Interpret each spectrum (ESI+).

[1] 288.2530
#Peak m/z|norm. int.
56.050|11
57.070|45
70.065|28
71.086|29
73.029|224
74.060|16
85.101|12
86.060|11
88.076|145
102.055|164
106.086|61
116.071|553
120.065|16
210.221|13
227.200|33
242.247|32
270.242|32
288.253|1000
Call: Likely formula C16H33NO3 ([M+H]+, ion C16H34NO3+). Class: Carboxylic acids and derivatives. Confidence 0.86. Observed at 4.6 min.
Peak formulas, by exact mass: 288.253 = C16H34NO3+ (precursor); 270.242 = C16H32NO2+; 242.247 = C15H32NO+; 227.200 = C14H27O2+; 116.071 = C5H10NO2+; 106.086 = C4H12NO2+; 102.055 = C4H8NO2+; 88.076 = C4H10NO+; 73.029 = C3H5O2+; 71.086 = C5H11+; 70.065 = C4H8N+; 57.070 = C4H9+

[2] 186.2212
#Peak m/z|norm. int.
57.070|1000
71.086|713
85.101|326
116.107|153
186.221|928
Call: The ion is C12H28N+. Confidence 1.00. Observed at 4.3 min.
Peak formulas, by exact mass: 186.221 = C12H28N+ (precursor); 85.101 = C6H13+; 71.086 = C5H11+; 57.070 = C4H9+

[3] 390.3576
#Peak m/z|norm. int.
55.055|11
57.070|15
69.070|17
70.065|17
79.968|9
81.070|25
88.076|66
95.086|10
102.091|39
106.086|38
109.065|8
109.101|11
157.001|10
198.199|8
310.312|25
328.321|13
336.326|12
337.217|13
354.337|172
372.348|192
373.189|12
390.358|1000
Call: The ion is C22H48NO4+. Confidence 1.00. Observed at 4.2 min.
Peak formulas, by exact mass: 390.358 = C22H48NO4+ (precursor); 372.348 = C22H46NO3+; 354.337 = C22H44NO2+; 336.326 = C22H42NO+; 328.321 = C20H42NO2+; 109.101 = C8H13+; 109.065 = C7H9O+; 106.086 = C4H12NO2+; 102.091 = C5H12NO+; 95.086 = C7H11+; 88.076 = C4H10NO+; 81.070 = C6H9+; 70.065 = C4H8N+; 69.070 = C5H9+; 57.070 = C4H9+; 55.055 = C4H7+

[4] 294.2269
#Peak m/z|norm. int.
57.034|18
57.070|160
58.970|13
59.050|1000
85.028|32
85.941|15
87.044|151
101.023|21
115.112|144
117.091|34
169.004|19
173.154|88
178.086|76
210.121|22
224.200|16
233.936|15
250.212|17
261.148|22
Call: Likely formula C14H28O5 ([M+NH4]+, ion C14H32NO5+). Confidence 0.95. Observed at 4.4 min.
Peak formulas, by exact mass: 173.154 = C10H21O2+; 115.112 = C7H15O+; 87.044 = C4H7O2+; 59.050 = C3H7O+; 57.070 = C4H9+

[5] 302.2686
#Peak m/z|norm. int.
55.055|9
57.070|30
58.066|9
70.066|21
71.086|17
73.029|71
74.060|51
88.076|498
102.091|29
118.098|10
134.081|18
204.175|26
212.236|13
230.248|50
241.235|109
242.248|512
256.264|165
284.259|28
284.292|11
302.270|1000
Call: The ion is C17H36NO3+. Class: Carboxylic acids and derivatives. Confidence 1.00. Observed at 4.4 min.
Peak formulas, by exact mass: 302.270 = C17H36NO3+ (precursor); 284.259 = C17H34NO2+; 256.264 = C16H34NO+; 242.248 = C15H32NO+; 230.248 = C14H32NO+; 204.175 = C14H22N+; 102.091 = C5H12NO+; 88.076 = C4H10NO+; 74.060 = C3H8NO+; 73.029 = C3H5O2+; 70.066 = C4H8N+; 57.070 = C4H9+

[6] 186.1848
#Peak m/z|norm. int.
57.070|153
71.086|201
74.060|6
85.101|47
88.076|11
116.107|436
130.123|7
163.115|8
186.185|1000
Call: Likely formula C11H23NO ([M+H]+, ion C11H24NO+). Confidence 0.96. Observed at 4.5 min.
Chance of each structure for C11H23NO [M+H]+: 4-methyl-N-(2-methylbutyl)pentanamide, CCC(C)CNC(=O)CCC(C)C (18%); CCC(C)CNC(=O)C(C)C(C)C (in silico) (13%); N-[(2S)-2-methylbutyl]hexanamide, CCCCCC(=O)NCC(C)CC (11%); N-pentylhexanamide, CCCCCNC(=O)CCCCC (5%); 3-methyl-N-(2-methylbutyl)pentanamide, CCC(C)CNC(=O)CC(C)CC (3%); not listed (50%)
Peak formulas, by exact mass: 186.185 = C11H24NO+ (precursor); 116.107 = C6H14NO+; 85.101 = C6H13+; 71.086 = C5H11+; 57.070 = C4H9+

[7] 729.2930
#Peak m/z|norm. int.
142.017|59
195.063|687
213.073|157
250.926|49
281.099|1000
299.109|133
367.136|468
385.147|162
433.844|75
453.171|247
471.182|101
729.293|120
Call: Likely formula C32H50O17 ([M+Na]+, ion C32H50NaO17+). Class: Carboxylic acids and derivatives. Confidence 0.98. Observed at 4.5 min.
Chance of each structure for C32H50O17 [M+Na]+: CC(O)CC(=O)OC(C)CC(=O)OC(C)CC(=O)OC(C)CC(=O)OC(C)CC(=O)OC(C)CC(=O)OC(C)CC(=O)OC(C)CC(=O)O (in silico) (23%); not listed (77%)
Peak formulas, by exact mass: 729.293 = C32H50NaO17+ (precursor); 471.182 = C20H32NaO11+; 385.147 = C16H26NaO9+; 367.136 = C16H24NaO8+; 299.109 = C12H20NaO7+; 281.099 = C12H18NaO6+; 213.073 = C8H14NaO5+; 195.063 = C8H12NaO4+

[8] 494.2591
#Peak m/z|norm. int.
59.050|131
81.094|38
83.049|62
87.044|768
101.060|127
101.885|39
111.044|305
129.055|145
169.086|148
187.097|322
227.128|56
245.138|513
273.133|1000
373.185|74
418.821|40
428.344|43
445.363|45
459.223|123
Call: Tentative composition C22H40NO11+. Confidence 0.51. Observed at 4.2 min.
Peak formulas, by exact mass: 459.223 = C22H35O10+; 373.185 = C18H29O8+; 273.133 = C13H21O6+; 245.138 = C12H21O5+; 227.128 = C12H19O4+; 187.097 = C9H15O4+; 169.086 = C9H13O3+; 129.055 = C6H9O3+; 111.044 = C6H7O2+; 101.060 = C5H9O2+; 87.044 = C4H7O2+; 83.049 = C5H7O+; 59.050 = C3H7O+

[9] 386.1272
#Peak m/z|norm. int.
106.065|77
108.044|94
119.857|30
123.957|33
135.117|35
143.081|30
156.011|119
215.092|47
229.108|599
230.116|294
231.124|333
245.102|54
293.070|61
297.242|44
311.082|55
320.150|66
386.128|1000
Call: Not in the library, but it fragments like Sulfapyrazole (Cc1cc(NS(=O)(=O)c2ccc(N)cc2)n(-c2ccccc2)n1) offset by +57.0215 = +C2H3NO. Likely C18H19N5O3S, observed as [M+H]+. Treat the relationship as a lead only. Observed at 4.4 min.
Peak formulas, by exact mass: 386.128 = C18H20N5O3S+ (precursor); 293.070 = C12H13N4O3S+; 231.124 = C12H15N4O+; 230.116 = C12H14N4O+•; 229.108 = C12H13N4O+; 215.092 = C11H11N4O+; 156.011 = C6H6NO2S+; 108.044 = C6H6NO+; 106.065 = C7H8N+

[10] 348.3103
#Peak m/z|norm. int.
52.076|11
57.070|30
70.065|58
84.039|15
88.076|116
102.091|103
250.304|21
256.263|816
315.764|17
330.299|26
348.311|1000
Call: The ion is C19H42NO4+. Confidence 0.97. Observed at 4.2 min.
Peak formulas, by exact mass: 348.311 = C19H42NO4+ (precursor); 256.263 = C16H34NO+; 102.091 = C5H12NO+; 88.076 = C4H10NO+; 70.065 = C4H8N+

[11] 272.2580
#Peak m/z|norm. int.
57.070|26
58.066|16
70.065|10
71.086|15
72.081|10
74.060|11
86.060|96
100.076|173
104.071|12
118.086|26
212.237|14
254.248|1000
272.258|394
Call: The ion is C16H34NO2+. Confidence 1.00. Observed at 4.4 min.
Peak formulas, by exact mass: 272.258 = C16H34NO2+ (precursor); 254.248 = C16H32NO+; 100.076 = C5H10NO+; 86.060 = C4H8NO+

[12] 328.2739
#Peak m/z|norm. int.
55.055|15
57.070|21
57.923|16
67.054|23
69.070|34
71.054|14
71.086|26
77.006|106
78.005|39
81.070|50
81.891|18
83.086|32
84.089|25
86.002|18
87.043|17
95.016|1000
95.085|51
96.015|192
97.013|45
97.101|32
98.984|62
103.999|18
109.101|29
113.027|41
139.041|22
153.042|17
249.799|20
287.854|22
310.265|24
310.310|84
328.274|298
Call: Unknown. Observed at 4.5 min.

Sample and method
Acquired on: Q Exactive
Run details: run type: blank
Data set: Bacteriophage
Tags: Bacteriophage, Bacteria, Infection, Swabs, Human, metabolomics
